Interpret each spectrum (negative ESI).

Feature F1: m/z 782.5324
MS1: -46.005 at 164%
140.0188/7% <C2H6NO6->|256.2319/6%|273.2213/4%|281.2438/8%|303.2314/27% <C20H31O2->|317.2107/48% <C20H29O3->|331.2574/5%|332.2549/19%|333.2749/5%|345.2307/3%|345.2437/4%|446.2908/7%|464.3023/18% <C26H42NO6->|464.3142/3%|500.2842/5%|667.5013/4%|755.5294/25% <C42H76O9P- loss of HCN>|755.5507/6%|764.4900/21%|764.5258/100% <C43H75NO8P- loss of H2O>|767.5472/3%|782.5352/48% <precursor>
Interpretation: The ion is C43H77NO9P-. This ion alone may not settle the call. Observed at 2.3 min. Collision energy 30.

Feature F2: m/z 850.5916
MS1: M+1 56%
327.2287/2%|752.5577/9% <C43H79NO7P- loss of C5H6O2>|776.5560/100% <C45H79NO7P- loss of C3H6O2>|850.5941/6% <precursor>
Interpretation: [M+CH3COO]- of PC O-38:6, C46H82NO7P. Observed at 2.3 min. Collision energy 30.

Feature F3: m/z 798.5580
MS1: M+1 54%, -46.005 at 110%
275.1996/5% <C18H27O2->|724.5281/100%|771.5212/4%|798.5565/9% <precursor>
Interpretation: The ion is C44H81NO9P-. Likely class: Glycerophospholipids. Observed at 2.4 min. Collision energy 30.

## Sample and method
Acquired on: ABI Sciex 6600 TripleTOF
Method: HILIC, negative mode
Run type: pooled QC
Sample: chromatography: HILIC; ACQUITY UPLC BEH Amide (100 x 2.1mm,1.7um); sample source: holobiont; material: Holobiont
Dataset: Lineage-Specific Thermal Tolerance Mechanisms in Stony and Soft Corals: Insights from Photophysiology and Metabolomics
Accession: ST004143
